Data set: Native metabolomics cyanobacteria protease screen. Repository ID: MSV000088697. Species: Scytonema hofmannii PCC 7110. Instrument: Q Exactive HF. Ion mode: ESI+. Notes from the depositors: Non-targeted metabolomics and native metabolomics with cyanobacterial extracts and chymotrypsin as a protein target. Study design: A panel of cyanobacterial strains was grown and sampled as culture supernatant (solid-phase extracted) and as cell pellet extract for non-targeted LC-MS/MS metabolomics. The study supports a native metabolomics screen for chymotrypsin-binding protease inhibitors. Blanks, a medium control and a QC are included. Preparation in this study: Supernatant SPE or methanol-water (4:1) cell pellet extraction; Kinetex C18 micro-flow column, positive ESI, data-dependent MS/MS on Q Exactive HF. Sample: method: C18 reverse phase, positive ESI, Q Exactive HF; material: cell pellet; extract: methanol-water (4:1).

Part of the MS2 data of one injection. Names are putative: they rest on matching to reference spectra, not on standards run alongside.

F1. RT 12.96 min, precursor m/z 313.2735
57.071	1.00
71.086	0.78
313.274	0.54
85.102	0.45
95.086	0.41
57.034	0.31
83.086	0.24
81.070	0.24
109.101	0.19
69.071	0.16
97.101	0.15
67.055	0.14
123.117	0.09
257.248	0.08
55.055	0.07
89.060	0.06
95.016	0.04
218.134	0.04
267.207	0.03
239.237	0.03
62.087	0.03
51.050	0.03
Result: Ion formula C19H37O3+; adduct and structure open. Class: Glycerolipids.
Fragment ions: 55.055 = C4H7+; 57.034 = C3H5O+; 57.071 = C4H9+; 67.055 = C5H7+; 69.071 = C5H9+; 71.086 = C5H11+; 81.070 = C6H9+; 83.086 = C6H11+; 85.102 = C6H13+; 95.086 = C7H11+; 97.101 = C7H13+; 109.101 = C8H13+; 123.117 = C9H15+; 257.248 = C16H33O2+ (loss of C3H4O); 313.274 = C19H37O3+ precursor

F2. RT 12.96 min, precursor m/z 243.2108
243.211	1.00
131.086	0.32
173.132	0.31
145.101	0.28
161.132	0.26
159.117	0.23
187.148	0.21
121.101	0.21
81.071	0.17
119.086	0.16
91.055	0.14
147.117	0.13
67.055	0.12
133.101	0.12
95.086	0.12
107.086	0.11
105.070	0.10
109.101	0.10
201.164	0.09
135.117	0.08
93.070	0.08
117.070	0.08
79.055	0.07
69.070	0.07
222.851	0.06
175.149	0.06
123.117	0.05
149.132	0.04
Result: Ion formula C18H27+; adduct and structure open.
Fragment ions: 67.055 = C5H7+; 69.070 = C5H9+; 79.055 = C6H7+; 81.071 = C6H9+; 91.055 = C7H7+; 93.070 = C7H9+; 95.086 = C7H11+; 105.070 = C8H9+; 107.086 = C8H11+; 109.101 = C8H13+; 117.070 = C9H9+; 119.086 = C9H11+; 121.101 = C9H13+; 123.117 = C9H15+; 131.086 = C10H11+; 133.101 = C10H13+; 135.117 = C10H15+; 145.101 = C11H13+ (loss of C7H14); 147.117 = C11H15+ (loss of C7H12); 149.132 = C11H17+ (loss of C7H10); 159.117 = C12H15+ (loss of C6H12); 161.132 = C12H17+ (loss of C6H10); 173.132 = C13H17+ (loss of C5H10); 175.149 = C13H19+ (loss of C5H8); 187.148 = C14H19+ (loss of C4H8); 201.164 = C15H21+ (loss of C3H6); 243.211 = C18H27+ precursor
Chance of each structure for C18H28O [M+H-H2O]+: CCC=CCC=CCC=CC=CC(O)CC=CCC (in silico), p=4%; CCC=CCC=CC=CC(O)CC=CCC=CCC (in silico), p=3%; CCC=CCC=CCC=CCC=CC=CC(O)CC (in silico), p=3%; something else, p=90%

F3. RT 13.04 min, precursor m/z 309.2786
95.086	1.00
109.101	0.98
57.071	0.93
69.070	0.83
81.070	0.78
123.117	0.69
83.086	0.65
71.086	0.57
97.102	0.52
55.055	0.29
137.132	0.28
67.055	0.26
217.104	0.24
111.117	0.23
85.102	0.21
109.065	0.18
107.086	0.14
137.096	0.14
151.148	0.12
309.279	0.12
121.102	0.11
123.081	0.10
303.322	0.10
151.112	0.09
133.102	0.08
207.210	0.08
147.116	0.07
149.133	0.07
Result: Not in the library, but it fragments like FA 22:1 offset by -30.0470 = -C2H6. Likely C20H36O2, observed as [M+H]+. The scaffold is a hypothesis.
Fragment ions: 55.055 = C4H7+; 57.071 = C4H9+; 67.055 = C5H7+; 69.070 = C5H9+; 71.086 = C5H11+; 81.070 = C6H9+; 83.086 = C6H11+; 85.102 = C6H13+; 95.086 = C7H11+; 97.102 = C7H13+; 107.086 = C8H11+; 109.065 = C7H9O+; 109.101 = C8H13+; 111.117 = C8H15+; 121.102 = C9H13+; 123.117 = C9H15+; 133.102 = C10H13+; 137.132 = C10H17+; 147.116 = C11H15+; 149.133 = C11H17+; 151.148 = C11H19+; 309.279 = C20H37O2+ precursor

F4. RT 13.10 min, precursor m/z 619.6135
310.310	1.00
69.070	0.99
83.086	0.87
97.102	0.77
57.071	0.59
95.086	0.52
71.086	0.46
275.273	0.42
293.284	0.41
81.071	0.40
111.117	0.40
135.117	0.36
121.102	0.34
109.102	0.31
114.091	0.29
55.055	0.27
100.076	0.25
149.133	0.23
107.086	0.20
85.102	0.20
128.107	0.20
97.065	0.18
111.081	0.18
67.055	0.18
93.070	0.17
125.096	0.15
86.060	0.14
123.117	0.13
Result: Ion formula C40H79N2O2+; adduct and structure open.
Fragment ions: 55.055 = C4H7+; 57.071 = C4H9+; 67.055 = C5H7+; 69.070 = C5H9+; 71.086 = C5H11+; 81.071 = C6H9+; 83.086 = C6H11+; 85.102 = C6H13+; 86.060 = C4H8NO+; 93.070 = C7H9+; 95.086 = C7H11+; 97.065 = C6H9O+; 97.102 = C7H13+; 100.076 = C5H10NO+; 107.086 = C8H11+; 109.102 = C8H13+; 111.081 = C7H11O+; 111.117 = C8H15+; 114.091 = C6H12NO+; 121.102 = C9H13+; 123.117 = C9H15+; 125.096 = C8H13O+; 128.107 = C7H14NO+; 135.117 = C10H15+; 149.133 = C11H17+; 275.273 = C20H35+; 293.284 = C20H37O+; 310.310 = C20H40NO+

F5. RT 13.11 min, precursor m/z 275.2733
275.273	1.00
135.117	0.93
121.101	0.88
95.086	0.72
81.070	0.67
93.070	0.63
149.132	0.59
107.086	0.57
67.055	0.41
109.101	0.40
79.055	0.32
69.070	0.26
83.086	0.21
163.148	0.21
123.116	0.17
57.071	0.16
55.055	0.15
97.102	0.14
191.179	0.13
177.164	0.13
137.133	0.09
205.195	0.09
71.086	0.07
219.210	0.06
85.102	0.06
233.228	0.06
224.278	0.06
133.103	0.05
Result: Ion formula C20H35+; adduct and structure open.
Fragment ions: 55.055 = C4H7+; 57.071 = C4H9+; 67.055 = C5H7+; 69.070 = C5H9+; 71.086 = C5H11+; 79.055 = C6H7+; 81.070 = C6H9+; 83.086 = C6H11+; 85.102 = C6H13+; 93.070 = C7H9+; 95.086 = C7H11+; 97.102 = C7H13+; 107.086 = C8H11+; 109.101 = C8H13+; 121.101 = C9H13+; 123.116 = C9H15+; 133.103 = C10H13+; 135.117 = C10H15+; 137.133 = C10H17+; 149.132 = C11H17+; 163.148 = C12H19+; 177.164 = C13H21+ (loss of C7H14); 191.179 = C14H23+ (loss of C6H12); 205.195 = C15H25+ (loss of C5H10); 233.228 = C17H29+ (loss of C3H6); 275.273 = C20H35+ precursor

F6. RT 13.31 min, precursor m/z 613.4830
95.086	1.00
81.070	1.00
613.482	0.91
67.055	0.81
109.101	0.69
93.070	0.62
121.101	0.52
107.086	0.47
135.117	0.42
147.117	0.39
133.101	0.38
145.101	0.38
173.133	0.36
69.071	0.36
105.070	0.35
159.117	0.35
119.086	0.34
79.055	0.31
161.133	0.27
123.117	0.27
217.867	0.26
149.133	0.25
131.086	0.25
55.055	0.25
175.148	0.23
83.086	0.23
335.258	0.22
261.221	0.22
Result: C39H65O5+; most likely C39H64O5 as [M+H]+. No structure assigned. Class: Glycerolipids.
Fragment ions: 55.055 = C4H7+; 67.055 = C5H7+; 69.071 = C5H9+; 79.055 = C6H7+; 81.070 = C6H9+; 83.086 = C6H11+; 93.070 = C7H9+; 95.086 = C7H11+; 105.070 = C8H9+; 107.086 = C8H11+; 109.101 = C8H13+; 119.086 = C9H11+; 121.101 = C9H13+; 123.117 = C9H15+; 131.086 = C10H11+; 133.101 = C10H13+; 135.117 = C10H15+; 145.101 = C11H13+; 147.117 = C11H15+; 149.133 = C11H17+; 159.117 = C12H15+; 161.133 = C12H17+; 173.133 = C13H17+; 175.148 = C13H19+; 261.221 = C18H29O+; 335.258 = C21H35O3+; 613.482 = C39H65O5+ precursor

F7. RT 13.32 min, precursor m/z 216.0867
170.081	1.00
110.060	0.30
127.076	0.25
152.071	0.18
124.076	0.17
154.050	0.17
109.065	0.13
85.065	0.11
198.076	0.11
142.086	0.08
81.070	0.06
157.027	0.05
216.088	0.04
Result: C9H14NO5+; most likely C9H13NO5 as [M+H]+. No structure assigned.
Fragment ions: 81.070 = C6H9+; 85.065 = C5H9O+; 109.065 = C7H9O+; 110.060 = C6H8NO+; 124.076 = C7H10NO+ (loss of C2H4O4); 127.076 = C7H11O2+ (loss of C2H3NO3); 142.086 = C7H12NO2+ (loss of C2H2O3); 152.071 = C8H10NO2+ (loss of CH2O2 + H2O); 154.050 = C7H8NO3+ (loss of C2H6O2); 170.081 = C8H12NO3+ (loss of CH2O2); 198.076 = C9H12NO4+ (loss of H2O); 216.088 = C9H14NO5+ precursor

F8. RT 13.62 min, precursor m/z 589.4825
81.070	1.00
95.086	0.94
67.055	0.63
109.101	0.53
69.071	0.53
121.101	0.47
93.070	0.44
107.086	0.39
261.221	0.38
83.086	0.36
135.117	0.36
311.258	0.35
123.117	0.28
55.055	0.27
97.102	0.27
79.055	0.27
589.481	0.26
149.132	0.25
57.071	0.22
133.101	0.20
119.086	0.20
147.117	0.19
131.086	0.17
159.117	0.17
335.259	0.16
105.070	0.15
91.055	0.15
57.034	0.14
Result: Ion formula probably C37H65O5+.
Fragment ions: 55.055 = C4H7+; 57.034 = C3H5O+; 57.071 = C4H9+; 67.055 = C5H7+; 69.071 = C5H9+; 79.055 = C6H7+; 81.070 = C6H9+; 83.086 = C6H11+; 91.055 = C7H7+; 93.070 = C7H9+; 95.086 = C7H11+; 97.102 = C7H13+; 105.070 = C8H9+; 107.086 = C8H11+; 109.101 = C8H13+; 119.086 = C9H11+; 121.101 = C9H13+; 123.117 = C9H15+; 131.086 = C10H11+; 133.101 = C10H13+; 135.117 = C10H15+; 147.117 = C11H15+; 149.132 = C11H17+; 159.117 = C12H15+; 261.221 = C18H29O+; 311.258 = C19H35O3+; 335.259 = C21H35O3+; 589.481 = C37H65O5+ precursor

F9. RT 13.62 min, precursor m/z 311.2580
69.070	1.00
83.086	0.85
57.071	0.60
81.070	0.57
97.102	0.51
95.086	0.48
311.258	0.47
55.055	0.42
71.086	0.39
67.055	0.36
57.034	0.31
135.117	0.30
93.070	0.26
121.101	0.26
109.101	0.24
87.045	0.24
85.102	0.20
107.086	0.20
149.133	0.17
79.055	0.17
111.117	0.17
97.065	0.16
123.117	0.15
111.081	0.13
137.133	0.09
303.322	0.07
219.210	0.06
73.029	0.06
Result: Ion formula C19H35O3+; adduct and structure open. Class: Glycerolipids.
Fragment ions: 55.055 = C4H7+; 57.034 = C3H5O+; 57.071 = C4H9+; 67.055 = C5H7+; 69.070 = C5H9+; 71.086 = C5H11+; 73.029 = C3H5O2+; 79.055 = C6H7+; 81.070 = C6H9+; 83.086 = C6H11+; 85.102 = C6H13+; 87.045 = C4H7O2+; 93.070 = C7H9+; 95.086 = C7H11+; 97.065 = C6H9O+; 97.102 = C7H13+; 107.086 = C8H11+; 109.101 = C8H13+; 111.081 = C7H11O+; 111.117 = C8H15+; 121.101 = C9H13+; 123.117 = C9H15+; 135.117 = C10H15+; 137.133 = C10H17+; 149.133 = C11H17+; 311.258 = C19H35O3+ precursor

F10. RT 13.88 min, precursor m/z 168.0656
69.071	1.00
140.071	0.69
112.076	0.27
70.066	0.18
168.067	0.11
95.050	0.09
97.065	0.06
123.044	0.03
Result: Ion formula C8H10NO3+; adduct and structure open.
Fragment ions: 69.071 = C5H9+ (loss of C3HNO3); 70.066 = C4H8N+ (loss of C4H2O3); 95.050 = C6H7O+ (loss of C2H3NO2); 97.065 = C6H9O+ (loss of C2HNO2); 112.076 = C6H10NO+ (loss of C2O2); 140.071 = C7H10NO2+ (loss of CO); 168.067 = C8H10NO3+ precursor

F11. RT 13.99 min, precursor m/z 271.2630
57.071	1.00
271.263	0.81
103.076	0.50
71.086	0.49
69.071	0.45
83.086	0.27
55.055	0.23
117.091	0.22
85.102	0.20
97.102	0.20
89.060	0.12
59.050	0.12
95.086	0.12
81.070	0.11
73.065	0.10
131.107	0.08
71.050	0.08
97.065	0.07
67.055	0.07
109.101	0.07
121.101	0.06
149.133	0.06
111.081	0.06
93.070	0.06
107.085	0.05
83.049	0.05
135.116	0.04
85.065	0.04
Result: C17H35O2+; most likely C17H34O2 as [M+H]+. No structure assigned. Class: Fatty Acyls.
Fragment ions: 55.055 = C4H7+; 57.071 = C4H9+; 59.050 = C3H7O+; 67.055 = C5H7+; 69.071 = C5H9+; 71.050 = C4H7O+; 71.086 = C5H11+; 73.065 = C4H9O+; 81.070 = C6H9+; 83.049 = C5H7O+; 83.086 = C6H11+; 85.065 = C5H9O+; 85.102 = C6H13+; 93.070 = C7H9+; 95.086 = C7H11+; 97.065 = C6H9O+; 97.102 = C7H13+; 103.076 = C5H11O2+; 107.085 = C8H11+; 109.101 = C8H13+; 111.081 = C7H11O+; 117.091 = C6H13O2+; 121.101 = C9H13+; 131.107 = C7H15O2+; 149.133 = C11H17+; 271.263 = C17H35O2+ precursor
Chance of each structure for C17H34O2 [M+H]+: Methyl hexadecanoate, CCCCCCCCCCCCCCCC(=O)OC, p=38%; something else, p=62%

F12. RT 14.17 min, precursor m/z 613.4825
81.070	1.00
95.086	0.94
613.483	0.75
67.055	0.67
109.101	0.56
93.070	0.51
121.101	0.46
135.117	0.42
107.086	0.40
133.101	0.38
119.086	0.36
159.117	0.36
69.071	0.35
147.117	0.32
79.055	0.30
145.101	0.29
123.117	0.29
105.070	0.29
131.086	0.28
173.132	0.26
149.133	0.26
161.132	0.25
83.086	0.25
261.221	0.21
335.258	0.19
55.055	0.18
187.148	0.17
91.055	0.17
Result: C39H65O5+; most likely C39H64O5 as [M+H]+. No structure assigned. Class: Glycerolipids.
Fragment ions: 55.055 = C4H7+; 67.055 = C5H7+; 69.071 = C5H9+; 79.055 = C6H7+; 81.070 = C6H9+; 83.086 = C6H11+; 91.055 = C7H7+; 93.070 = C7H9+; 95.086 = C7H11+; 105.070 = C8H9+; 107.086 = C8H11+; 109.101 = C8H13+; 119.086 = C9H11+; 121.101 = C9H13+; 123.117 = C9H15+; 131.086 = C10H11+; 133.101 = C10H13+; 135.117 = C10H15+; 145.101 = C11H13+; 147.117 = C11H15+; 149.133 = C11H17+; 159.117 = C12H15+; 161.132 = C12H17+; 173.132 = C13H17+; 187.148 = C14H19+; 261.221 = C18H29O+; 335.258 = C21H35O3+; 613.483 = C39H65O5+ precursor

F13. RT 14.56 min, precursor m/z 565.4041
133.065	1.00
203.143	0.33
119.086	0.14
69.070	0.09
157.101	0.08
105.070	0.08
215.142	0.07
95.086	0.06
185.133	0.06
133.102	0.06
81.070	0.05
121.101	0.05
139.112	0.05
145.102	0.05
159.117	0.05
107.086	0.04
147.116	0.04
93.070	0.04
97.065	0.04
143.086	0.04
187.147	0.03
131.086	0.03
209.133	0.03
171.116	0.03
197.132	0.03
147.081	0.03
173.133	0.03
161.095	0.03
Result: Putatively Canthaxanthin (Euglenanone) (C40H52O2, [M+H]+): CC(C=CC=C(C)C=CC1=C(C)C(=O)CCC1(C)C)=CC=CC=C(C)C=CC=C(C)C=CC1=C(C)C(=O)CCC1(C)C.
Fragment ions: 69.070 = C5H9+; 81.070 = C6H9+; 93.070 = C7H9+; 95.086 = C7H11+; 97.065 = C6H9O+; 105.070 = C8H9+; 107.086 = C8H11+; 119.086 = C9H11+; 121.101 = C9H13+; 131.086 = C10H11+; 133.065 = C9H9O+; 133.102 = C10H13+; 139.112 = C9H15O+ (*C1=C(C)C(=O)CCC1(C)C); 143.086 = C11H11+; 145.102 = C11H13+; 147.081 = C10H11O+; 147.116 = C11H15+; 157.101 = C12H13+; 159.117 = C12H15+; 173.133 = C13H17+; 185.133 = C14H17+; 197.132 = C15H17+; 203.143 = C14H19O+ (*C=C(C)C=CC1=C(C)C(=O)CCC1(C)C); 209.133 = C16H17+

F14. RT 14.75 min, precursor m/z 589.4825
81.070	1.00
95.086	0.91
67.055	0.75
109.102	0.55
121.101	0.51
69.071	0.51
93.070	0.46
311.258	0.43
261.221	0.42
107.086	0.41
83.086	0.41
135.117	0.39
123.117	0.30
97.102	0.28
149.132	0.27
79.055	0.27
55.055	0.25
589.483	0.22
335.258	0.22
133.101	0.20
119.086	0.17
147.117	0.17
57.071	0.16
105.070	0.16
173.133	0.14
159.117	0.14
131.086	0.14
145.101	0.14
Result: C37H65O5+; most likely C37H64O5 as [M+H]+. No structure assigned.
Fragment ions: 55.055 = C4H7+; 57.071 = C4H9+; 67.055 = C5H7+; 69.071 = C5H9+; 79.055 = C6H7+; 81.070 = C6H9+; 83.086 = C6H11+; 93.070 = C7H9+; 95.086 = C7H11+; 97.102 = C7H13+; 105.070 = C8H9+; 107.086 = C8H11+; 109.102 = C8H13+; 119.086 = C9H11+; 121.101 = C9H13+; 123.117 = C9H15+; 131.086 = C10H11+; 133.101 = C10H13+; 135.117 = C10H15+; 145.101 = C11H13+; 147.117 = C11H15+; 149.132 = C11H17+; 159.117 = C12H15+; 173.133 = C13H17+; 261.221 = C18H29O+; 311.258 = C19H35O3+; 335.258 = C21H35O3+; 589.483 = C37H65O5+ precursor

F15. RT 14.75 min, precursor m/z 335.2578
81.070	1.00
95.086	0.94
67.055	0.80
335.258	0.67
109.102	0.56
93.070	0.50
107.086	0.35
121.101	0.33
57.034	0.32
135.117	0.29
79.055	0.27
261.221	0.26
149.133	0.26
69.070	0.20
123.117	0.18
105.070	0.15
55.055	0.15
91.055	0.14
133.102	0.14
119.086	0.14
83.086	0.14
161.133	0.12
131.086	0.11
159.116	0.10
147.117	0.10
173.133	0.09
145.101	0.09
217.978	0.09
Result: Ion formula C21H35O3+; adduct and structure open. May be an in-source fragment of F14.
Fragment ions: 55.055 = C4H7+; 57.034 = C3H5O+; 67.055 = C5H7+; 69.070 = C5H9+; 79.055 = C6H7+; 81.070 = C6H9+; 83.086 = C6H11+; 91.055 = C7H7+; 93.070 = C7H9+; 95.086 = C7H11+; 105.070 = C8H9+; 107.086 = C8H11+; 109.102 = C8H13+; 119.086 = C9H11+; 121.101 = C9H13+; 123.117 = C9H15+; 131.086 = C10H11+; 133.102 = C10H13+; 135.117 = C10H15+; 145.101 = C11H13+; 147.117 = C11H15+; 149.133 = C11H17+; 159.116 = C12H15+; 161.133 = C12H17+; 173.133 = C13H17+; 261.221 = C18H29O+ (loss of C3H6O2); 335.258 = C21H35O3+ precursor

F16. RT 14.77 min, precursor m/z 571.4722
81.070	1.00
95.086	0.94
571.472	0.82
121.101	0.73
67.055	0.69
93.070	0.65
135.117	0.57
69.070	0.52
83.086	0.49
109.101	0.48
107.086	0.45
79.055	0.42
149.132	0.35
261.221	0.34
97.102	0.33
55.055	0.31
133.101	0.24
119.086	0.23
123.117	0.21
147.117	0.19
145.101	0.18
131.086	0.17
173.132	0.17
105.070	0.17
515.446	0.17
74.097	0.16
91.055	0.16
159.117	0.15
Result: Ion formula C37H63O4+; adduct and structure open. Class: Glycerolipids.
Fragment ions: 55.055 = C4H7+; 67.055 = C5H7+; 69.070 = C5H9+; 79.055 = C6H7+; 81.070 = C6H9+; 83.086 = C6H11+; 91.055 = C7H7+; 93.070 = C7H9+; 95.086 = C7H11+; 97.102 = C7H13+; 105.070 = C8H9+; 107.086 = C8H11+; 109.101 = C8H13+; 119.086 = C9H11+; 121.101 = C9H13+; 123.117 = C9H15+; 131.086 = C10H11+; 133.101 = C10H13+; 135.117 = C10H15+; 145.101 = C11H13+; 147.117 = C11H15+; 149.132 = C11H17+; 159.117 = C12H15+; 173.132 = C13H17+; 515.446 = C34H59O3+ (loss of C3H4O); 571.472 = C37H63O4+ precursor

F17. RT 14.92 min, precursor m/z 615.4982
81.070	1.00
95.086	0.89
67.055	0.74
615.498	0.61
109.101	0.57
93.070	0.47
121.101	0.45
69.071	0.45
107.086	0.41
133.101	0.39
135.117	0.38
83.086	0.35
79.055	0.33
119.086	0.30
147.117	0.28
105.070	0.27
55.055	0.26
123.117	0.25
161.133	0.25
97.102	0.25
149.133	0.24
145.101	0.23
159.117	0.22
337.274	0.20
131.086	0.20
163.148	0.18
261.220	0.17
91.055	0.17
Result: C39H67O5+; most likely C39H66O5 as [M+H]+. No structure assigned.
Fragment ions: 55.055 = C4H7+; 67.055 = C5H7+; 69.071 = C5H9+; 79.055 = C6H7+; 81.070 = C6H9+; 83.086 = C6H11+; 91.055 = C7H7+; 93.070 = C7H9+; 95.086 = C7H11+; 97.102 = C7H13+; 105.070 = C8H9+; 107.086 = C8H11+; 109.101 = C8H13+; 119.086 = C9H11+; 121.101 = C9H13+; 123.117 = C9H15+; 131.086 = C10H11+; 133.101 = C10H13+; 135.117 = C10H15+; 145.101 = C11H13+; 147.117 = C11H15+; 149.133 = C11H17+; 159.117 = C12H15+; 161.133 = C12H17+; 163.148 = C12H19+; 337.274 = C21H37O3+; 615.498 = C39H67O5+ precursor

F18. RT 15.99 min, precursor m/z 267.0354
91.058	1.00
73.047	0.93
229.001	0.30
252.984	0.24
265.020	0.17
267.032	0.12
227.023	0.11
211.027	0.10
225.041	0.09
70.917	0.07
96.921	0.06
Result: Unassigned.

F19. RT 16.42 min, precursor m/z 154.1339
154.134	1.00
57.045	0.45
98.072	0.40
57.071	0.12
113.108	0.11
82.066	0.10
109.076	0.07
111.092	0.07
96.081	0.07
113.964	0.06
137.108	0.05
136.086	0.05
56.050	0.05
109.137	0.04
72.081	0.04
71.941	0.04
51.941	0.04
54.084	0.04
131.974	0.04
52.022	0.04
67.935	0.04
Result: C8H16N3+; most likely C8H15N3 as [M+H]+. No structure assigned.
Fragment ions: 56.050 = C3H6N+ (loss of C5H10N2); 57.045 = C2H5N2+ (loss of C6H11N); 57.071 = C4H9+ (loss of C4H7N3); 72.081 = C4H10N+ (loss of C4H6N2); 82.066 = C5H8N+ (loss of C3H8N2); 96.081 = C6H10N+ (loss of C2H6N2); 98.072 = C4H8N3+ (loss of C4H8); 109.076 = C6H9N2+ (loss of C2H7N); 111.092 = C6H11N2+ (loss of C2H5N); 113.108 = C6H13N2+ (loss of C2H3N); 137.108 = C8H13N2+ (loss of NH3); 154.134 = C8H16N3+ precursor
